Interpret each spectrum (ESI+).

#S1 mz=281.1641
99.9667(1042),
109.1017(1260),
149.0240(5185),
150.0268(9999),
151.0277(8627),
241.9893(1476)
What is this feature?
Unknown. Eluted at 4854 s.

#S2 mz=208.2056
100.1117(98) <C6H14N+>,
152.1435(56) <C10H18N+>,
182.1909(66) <C12H24N+>,
208.2059(9999) <precursor>
Best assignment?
The ion is C14H26N+. Confidence 0.99. Eluted at 4959 s.

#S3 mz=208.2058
100.1120(195) <C6H14N+>,
182.1900(72) <C12H24N+>,
208.2059(9999) <precursor>
What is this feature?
The ion is C14H26N+. Confidence 0.98. Eluted at 4894 s.

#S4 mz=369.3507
95.0852(437) <C7H11+>,
109.1010(561) <C8H13+>,
121.1011(303) <C9H13+>,
123.1168(299) <C9H15+>,
135.1168(1004) <C10H15+>,
147.1169(1274) <C11H15+>,
149.1324(555) <C11H17+>,
161.1324(1315) <C12H17+>,
163.1481(272) <C12H19+>,
175.1480(643) <C13H19+>,
189.1639(443) <C14H21+>,
201.1637(266) <C15H21+>,
203.1794(418) <C15H23+>,
215.1795(520) <C16H23+>,
229.1949(336) <C17H25+>,
233.2263(411) <C17H29+>,
243.2104(592) <C18H27+>,
257.2262(430) <C19H29+>,
259.2420(539) <C19H31+>,
273.2574(326) <C20H33+>,
287.2731(381) <C21H35+>,
369.3515(9999) <precursor>
Best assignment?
The ion is C27H45+. Likely class: Steroids and steroid derivatives. Confidence 1.00. Eluted at 4407 s.

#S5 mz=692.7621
244.2637(65),
272.2950(149) <C17H38NO+>,
282.3156(1797) <C19H40N+>,
286.3104(125) <C18H40NO+>,
300.3258(69),
338.3785(74) <C23H48N+>,
352.3941(427) <C24H50N+>,
353.3976(64),
356.3886(93) <C23H50NO+>,
380.4250(392) <C26H54N+>,
381.4290(64),
436.4877(90) <C30H62N+>,
520.5813(96) <C36H74N+>,
538.5923(88) <C36H76NO+>,
562.6290(81) <C39H80N+>,
604.6750(157) <C42H86N+>,
674.7539(443) <C47H96N+>,
675.7578(181),
692.7643(9999) <precursor>
Best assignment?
Level 4: C47H97NO | [M+H]+. Eluted at 4543 s.

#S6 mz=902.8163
93.0697(1548) <C7H9+>,
95.0853(3525) <C7H11+>,
97.1010(1198) <C7H13+>,
107.0854(1442) <C8H11+>,
109.1011(2602) <C8H13+>,
121.1012(2407) <C9H13+>,
123.1169(1678) <C9H15+>,
135.1169(1979) <C10H15+>,
149.1326(965) <C11H17+>,
205.1952(1825) <C15H25+>,
239.2373(1144) <C16H31O+>,
265.2527(1113) <C18H33O+>,
271.2422(1850) <C20H31+>,
289.2526(1294) <C20H33O+>,
313.2741(3447) <C19H37O3+>,
341.3055(3176) <C21H41O3+>,
579.5347(9999) <C37H71O4+>,
580.5393(1891),
601.5193(3144) <C39H69O4+>,
603.5347(5820) <C39H71O4+>,
604.5381(1055),
629.5507(3076) <C41H73O4+>
Identity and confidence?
Level 3: TG 54:3 | C57H104O6 | [M+NH4]+. Eluted at 4354 s.

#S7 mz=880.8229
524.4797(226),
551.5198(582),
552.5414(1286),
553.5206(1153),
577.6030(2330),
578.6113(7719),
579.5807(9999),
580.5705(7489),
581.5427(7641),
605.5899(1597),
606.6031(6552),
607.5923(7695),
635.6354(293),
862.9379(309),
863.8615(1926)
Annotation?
Unknown. Eluted at 4363 s.

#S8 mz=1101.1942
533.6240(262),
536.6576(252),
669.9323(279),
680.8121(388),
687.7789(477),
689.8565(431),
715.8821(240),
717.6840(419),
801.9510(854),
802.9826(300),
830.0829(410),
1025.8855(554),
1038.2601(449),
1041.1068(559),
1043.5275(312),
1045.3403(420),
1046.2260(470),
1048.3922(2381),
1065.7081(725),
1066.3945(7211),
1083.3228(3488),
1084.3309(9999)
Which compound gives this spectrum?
Not annotated. Eluted at 4604 s.

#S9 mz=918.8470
563.5853(577),
564.6097(925) <C38H78NO+>,
577.6198(1109),
578.6085(1797),
591.6442(3523) <C41H83O+>,
592.6411(5795) <C40H82NO+>,
603.6793(963) <C43H87+>,
604.6882(1426),
605.6823(4265),
606.6353(7641),
617.6808(2968),
618.7236(5834),
619.7156(4821),
620.6481(9999),
631.6883(1101),
632.6874(2326),
634.6860(941) <C43H88NO+>,
645.7292(1433) <C46H93+>,
646.6848(3183) <C44H88NO+>,
660.7152(993),
902.2594(911),
902.9908(4299)
Annotation?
The ion is C58H112NO6+. Confidence 0.91. Eluted at 4381 s.

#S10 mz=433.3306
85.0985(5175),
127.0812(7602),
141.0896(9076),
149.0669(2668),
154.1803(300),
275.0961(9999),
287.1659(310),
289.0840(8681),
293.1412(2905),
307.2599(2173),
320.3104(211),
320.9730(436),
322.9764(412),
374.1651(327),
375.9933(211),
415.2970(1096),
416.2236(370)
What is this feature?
Unknown. Eluted at 5311 s.

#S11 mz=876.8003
95.0853(1561) <C7H11+>,
97.1009(713) <C7H13+>,
109.1011(1203) <C8H13+>,
111.1167(438) <C8H15+>,
121.1011(969) <C9H13+>,
123.1167(882) <C9H15+>,
135.1168(986) <C10H15+>,
137.1326(447) <C10H17+>,
149.1325(519) <C11H17+>,
239.2370(661) <C16H31O+>,
247.2421(572) <C18H31+>,
265.2525(1316) <C18H33O+>,
313.2739(835) <C19H37O3+>,
339.2896(736) <C21H39O3+>,
341.3053(669) <C21H41O3+>,
549.4874(585) <C35H65O4+>,
551.5040(666) <C35H67O4+>,
575.5034(2815) <C37H67O4+>,
577.5187(9999) <C37H69O4+>,
579.5339(1924) <C37H71O4+>,
603.5342(5654) <C39H71O4+>,
605.5501(2739) <C39H73O4+>
Which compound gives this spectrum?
[M+NH4]+ of TG 52:2, C55H102O6 (rule-based lipid annotation). Only the total of carbons and double bonds is known. Eluted at 4343 s.

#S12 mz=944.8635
91.0540(803) <C7H7+>,
93.0696(2362) <C7H9+>,
95.0853(9999) <C7H11+>,
96.0886(1230),
97.1009(4668) <C7H13+>,
107.0854(2209) <C8H11+>,
109.1011(6703) <C8H13+>,
110.1043(975),
111.1167(2013) <C8H15+>,
121.1011(5258) <C9H13+>,
123.1168(3437) <C9H15+>,
135.1169(4533) <C10H15+>,
137.1327(1268) <C10H17+>,
149.1324(2030) <C11H17+>,
151.1481(803) <C11H19+>,
163.1477(1051) <C12H19+>,
265.2521(1322) <C18H33O+>,
618.5538(1211),
632.5706(833),
644.5693(735),
645.5808(976) <C42H77O4+>,
646.5848(2007)
Identity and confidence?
C60H114NO6+; most likely C60H110O6 as [M+NH4]+. No structure assigned. Likely class: Glycerolipids. Confidence 0.96. Eluted at 4391 s.

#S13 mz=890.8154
95.0852(2636) <C7H11+>,
97.1009(1388) <C7H13+>,
109.1011(2047) <C8H13+>,
111.1167(751) <C8H15+>,
121.1011(1147) <C9H13+>,
123.1167(1252) <C9H15+>,
135.1168(1355) <C10H15+>,
149.1325(702) <C11H17+>,
239.2370(655) <C16H31O+>,
247.2420(646) <C18H31+>,
265.2525(2016) <C18H33O+>,
279.2683(734) <C19H35O+>,
563.5037(967) <C36H67O4+>,
564.5071(660),
577.5187(4138) <C37H69O4+>,
578.5222(2822),
591.5350(9999) <C38H71O4+>,
592.5384(7309),
603.5344(2851) <C39H71O4+>,
604.5381(2099),
617.5503(2968) <C40H73O4+>,
618.5533(2383)
What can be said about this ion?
triacylglycerol; TG 53:2; C56H104O6; [M+NH4]+. Eluted at 4339 s.

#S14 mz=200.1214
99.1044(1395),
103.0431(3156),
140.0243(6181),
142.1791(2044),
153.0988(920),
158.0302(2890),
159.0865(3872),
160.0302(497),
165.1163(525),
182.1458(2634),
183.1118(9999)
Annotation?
No annotation. Eluted at 5255 s.

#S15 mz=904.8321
95.0852(2162) <C7H11+>,
97.1009(1082) <C7H13+>,
109.1010(1600) <C8H13+>,
111.1168(626) <C8H15+>,
121.1011(1065) <C9H13+>,
123.1169(893) <C9H15+>,
135.1168(1149) <C10H15+>,
137.1324(466) <C10H17+>,
149.1327(549) <C11H17+>,
184.0733(472),
247.2424(668) <C18H31+>,
265.2523(1518) <C18H33O+>,
293.2843(385),
339.2889(479) <C21H39O3+>,
341.3048(589) <C21H41O3+>,
577.5189(2295) <C37H69O4+>,
579.5336(748) <C37H71O4+>,
603.5341(4968) <C39H71O4+>,
605.5498(9999) <C39H73O4+>,
607.5654(735) <C39H75O4+>,
631.5651(2237) <C41H75O4+>,
633.5807(778) <C41H77O4+>
What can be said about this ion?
[M+NH4]+ of TG 54:2, C57H106O6 (rule-based lipid annotation). Sum composition; the individual chains are not resolved. Eluted at 4386 s.

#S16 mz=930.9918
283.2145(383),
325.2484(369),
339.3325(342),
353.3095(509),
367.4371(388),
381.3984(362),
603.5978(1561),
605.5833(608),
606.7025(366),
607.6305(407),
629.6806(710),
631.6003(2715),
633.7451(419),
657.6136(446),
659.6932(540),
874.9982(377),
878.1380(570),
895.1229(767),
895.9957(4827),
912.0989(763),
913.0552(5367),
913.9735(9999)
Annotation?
No confident match or formula. Eluted at 4459 s.

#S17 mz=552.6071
282.3156(249),
296.3312(422) <C20H42N+>,
328.3575(223),
338.3784(608) <C23H48N+>,
356.3888(9999) <C23H50NO+>,
398.4359(266),
552.6081(4277) <precursor>
Best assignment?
The ion is C37H78NO+. Confidence 1.00. Eluted at 4430 s.

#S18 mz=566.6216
244.2638(262),
272.2951(756) <C17H38NO+>,
282.3156(9999) <C19H40N+>,
286.3105(478) <C18H40NO+>,
300.3261(413) <C19H42NO+>,
352.3943(321),
394.4411(377),
436.4878(1416) <C30H62N+>,
478.5351(846) <C33H68N+>,
566.6228(2186) <precursor>
Best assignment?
The ion is C38H80NO+. Likely class: Organonitrogen compounds. Confidence 0.98. Eluted at 4414 s.

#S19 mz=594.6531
254.2844(365),
272.2949(9999) <C17H38NO+>,
282.3156(1133) <C19H40N+>,
300.3261(2302) <C19H42NO+>,
310.3472(236),
338.3784(1318) <C23H48N+>,
340.3938(840) <C23H50N+>,
352.3940(846) <C24H50N+>,
356.3889(1703) <C23H50NO+>,
394.4410(396),
538.5914(212),
594.6559(843) <precursor>
Identity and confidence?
The ion is C40H84NO+. Likely class: Organonitrogen compounds. Confidence 0.97. Eluted at 4442 s.

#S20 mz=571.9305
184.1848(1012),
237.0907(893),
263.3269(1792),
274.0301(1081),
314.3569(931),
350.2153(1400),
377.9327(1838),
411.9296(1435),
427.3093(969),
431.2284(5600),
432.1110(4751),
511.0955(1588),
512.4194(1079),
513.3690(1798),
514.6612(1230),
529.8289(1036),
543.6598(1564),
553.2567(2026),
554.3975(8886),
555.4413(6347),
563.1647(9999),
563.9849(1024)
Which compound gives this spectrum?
No confident match or formula. Eluted at 5058 s.

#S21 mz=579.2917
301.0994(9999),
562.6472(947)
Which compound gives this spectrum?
The ion is C32H44NaO8+. Confidence 0.92. Eluted at 5383 s.

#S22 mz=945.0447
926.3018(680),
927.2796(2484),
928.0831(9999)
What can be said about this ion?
Not annotated. Eluted at 4611 s.

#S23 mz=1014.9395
93.0695(452) <C7H9+>,
95.0853(2196) <C7H11+>,
97.1008(1604) <C7H13+>,
107.0854(390),
109.1009(1340) <C8H13+>,
111.1167(696) <C8H15+>,
121.1011(1256) <C9H13+>,
123.1167(977) <C9H15+>,
135.1168(1254) <C10H15+>,
149.1327(729) <C11H17+>,
247.2425(363),
265.2524(953) <C18H33O+>,
293.2843(1575) <C20H37O+>,
303.3039(426) <C22H39+>,
321.3137(1319) <C22H41O+>,
377.3783(373),
603.5341(2162) <C39H71O4+>,
605.5527(483) <C39H73O4+>,
631.5649(1908) <C41H75O4+>,
659.5969(7836) <C43H79O4+>,
687.6282(9999) <C45H83O4+>,
715.6602(7612) <C47H87O4+>
Identity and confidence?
Lipid: TG 62:3 (C65H120O6, [M+NH4]+). Eluted at 4459 s.

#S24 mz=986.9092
577.5624(394),
603.6035(4216),
605.6016(282),
631.6355(3418) <C43H83O2+>,
659.6788(4506),
685.7828(377),
687.6893(9999),
713.6876(472),
715.7264(1272),
951.9824(233),
969.9496(3359)
What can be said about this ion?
The ion is C63H120NO6+. Likely class: Glycerolipids. Confidence 0.94. Eluted at 4430 s.

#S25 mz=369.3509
95.0852(737) <C7H11+>,
109.1011(969) <C8H13+>,
121.1010(464) <C9H13+>,
123.1167(565) <C9H15+>,
135.1168(1465) <C10H15+>,
147.1169(1936) <C11H15+>,
149.1324(886) <C11H17+>,
161.1324(1878) <C12H17+>,
163.1481(408) <C12H19+>,
175.1481(913) <C13H19+>,
189.1636(597) <C14H21+>,
201.1637(380) <C15H21+>,
203.1795(571) <C15H23+>,
215.1795(763) <C16H23+>,
229.1951(430) <C17H25+>,
233.2265(491) <C17H29+>,
243.2106(789) <C18H27+>,
257.2262(630) <C19H29+>,
259.2421(775) <C19H31+>,
273.2574(434) <C20H33+>,
287.2738(474) <C21H35+>,
369.3518(9999) <precursor>
Annotation?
The ion is C27H45+. Likely class: Steroids and steroid derivatives. Confidence 1.00. Eluted at 4580 s.

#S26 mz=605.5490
93.0697(472) <C7H9+>,
95.0853(4373) <C7H11+>,
97.1009(2404) <C7H13+>,
99.0809(258) <C6H11O+>,
107.0855(525) <C8H11+>,
109.1011(3305) <C8H13+>,
111.1167(1520) <C8H15+>,
121.1012(1994) <C9H13+>,
123.1168(1666) <C9H15+>,
125.1321(234) <C9H17+>,
135.1169(2077) <C10H15+>,
137.1326(729) <C10H17+>,
139.1118(285) <C9H15O+>,
149.1323(1007) <C11H17+>,
163.1478(265) <C12H19+>,
165.1640(464) <C12H21+>,
247.2418(801) <C18H31+>,
265.2527(1622) <C18H33O+>,
266.2569(247),
267.2682(602) <C18H35O+>,
293.2836(401) <C20H37O+>,
605.5507(9999) <precursor>
Which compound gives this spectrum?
The ion is C39H73O4+. Confidence 0.96. Eluted at 4365 s.

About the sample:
Species: Homo sapiens
Acquired on: LTQ Orbitrap Velos
Preparation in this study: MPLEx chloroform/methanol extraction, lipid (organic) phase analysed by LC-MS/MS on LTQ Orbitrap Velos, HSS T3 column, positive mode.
Treatment: icMERS-CoV infection
Extract: MPLEx chloroform phase (lipids)
Time: 24 h
Method: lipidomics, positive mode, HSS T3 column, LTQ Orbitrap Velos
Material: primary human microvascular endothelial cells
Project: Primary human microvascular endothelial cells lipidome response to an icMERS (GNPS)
